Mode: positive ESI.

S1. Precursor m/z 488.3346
33-100%: 428.3133 [C27H42NO3+]	271.2050 [C19H27O+]	381.2759 [C26H37O2+]	161.1316 [C12H17+]	410.3046 [C27H40NO2+]	429.3173	488.3340 [C29H46NO5+ precursor]
8-33%: 165.0904 [C10H13O2+]	272.2069	382.2859	121.0648 [C8H9O+]	161.0951 [C11H13O+]	470.3219 [C29H44NO4+]	253.1956 [C19H25+]
Identity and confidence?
C29H46NO5+; most likely C29H45NO5 as [M+H]+. No structure assigned. Likely class: Steroids and steroid derivatives. Estimated probability 0.95. tR 5.2 min.

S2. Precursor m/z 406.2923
33-100%: 325.2499 [C23H33O+]	147.1157 [C11H15+]	371.2539 [C24H35O3+]
8-33%: 326.2511	353.2439 [C24H33O2+]	145.1003 [C11H13+]	307.2378	199.1454	335.2365 [C24H31O+]	213.1614 [C16H21+]	159.1164 [C12H15+]	211.1465 [C16H19+]	354.2473	185.1308 [C14H17+]
Which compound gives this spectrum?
C24H40NO4+; most likely C24H36O4 as [M+NH4]+. No structure assigned. Likely class: Steroids and steroid derivatives. Estimated probability 0.94. tR 6.1 min.
Chance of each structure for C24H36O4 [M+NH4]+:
- 3,12-Diketocholanic acid, CC(CCC(=O)O)C1CCC2C3CCC4CC(=O)CCC4(C)C3CC(=O)C12C (0.45)
- 3,7-Diketocholanic acid, CC(CCC(=O)O)C1CCC2C3C(=O)CC4CC(=O)CCC4(C)C3CCC12C (0.07)
- none of these (0.48)

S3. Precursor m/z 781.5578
33-100%: 373.2718 [C24H37O3+]	355.2609 [C24H35O2+]	391.2824 [C24H39O4+]
8-33%: 309.2565 [C23H33+]	374.2751	356.2657	392.2856	337.2513 [C24H33O+]
0-8%: 310.2596	375.2792
What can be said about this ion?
Composition C48H77O8+; not identified further. Likely class: Steroids and steroid derivatives. Estimated probability 1.00. tR 5.9 min.

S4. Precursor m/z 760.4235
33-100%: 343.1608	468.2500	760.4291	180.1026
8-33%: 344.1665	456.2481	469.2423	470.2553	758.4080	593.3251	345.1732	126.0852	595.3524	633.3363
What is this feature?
No annotation. tR 5.1 min.

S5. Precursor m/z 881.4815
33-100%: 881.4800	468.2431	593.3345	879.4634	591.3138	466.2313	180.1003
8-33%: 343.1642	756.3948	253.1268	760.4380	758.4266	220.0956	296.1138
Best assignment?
Unassigned. tR 5.2 min.

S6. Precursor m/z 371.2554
33-100%: 147.1166 [C11H15+]	145.1005 [C11H13+]	199.1461 [C15H19+]	197.1336	133.1017 [C10H13+]	325.2529 [C23H33O+]
8-33%: 157.1006 [C12H13+]	213.1615 [C16H21+]	211.1469 [C16H19+]	105.0700 [C8H9+]	307.2420 [C23H31+]	107.0853 [C8H11+]	119.0854 [C9H11+]	91.0547 [C7H7+]
Which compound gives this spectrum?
Composition C24H35O3+; not identified further. Likely class: Steroids and steroid derivatives. Estimated probability 1.00. May be an in-source fragment of S2. tR 6.1 min.

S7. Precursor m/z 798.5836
33-100%: 391.2830 [C24H39O4+]	373.2729 [C24H37O3+]
8-33%: 392.2869	413.2672 [C26H37O4+]	355.2613 [C24H35O2+]	374.2767
0-8%: 309.2559 [C23H33+]	356.2659	393.2920	408.3086	337.2522
What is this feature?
Composition C48H80NO8+; not identified further. This ion alone may not settle the call. Estimated probability 0.90. tR 5.9 min.

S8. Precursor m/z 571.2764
33-100%: 286.1414 [C17H20NO3+]
8-33%: 201.0544 [C12H9O3+]	287.1463
0-8%: 202.0593	97.0656
What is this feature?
Composition C34H39N2O6+; not identified further. Likely class: Benzodioxoles. Estimated probability 1.00. tR 5.9 min.

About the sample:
Listed for the study as a whole: Homo sapiens, Bacteria
Mass spectrometer: Orbitrap Fusion
Study design: Fecal samples from patients with ulcerative colitis of varying endoscopic severity were profiled by metabolomics and TMT metaproteomics. The design compares severity groups (UC 1 to 5) based on clinical endoscopic scores.
Preparation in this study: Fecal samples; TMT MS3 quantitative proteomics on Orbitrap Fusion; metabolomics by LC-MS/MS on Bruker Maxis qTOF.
Study: UC Severity Multiomics MSV000082094
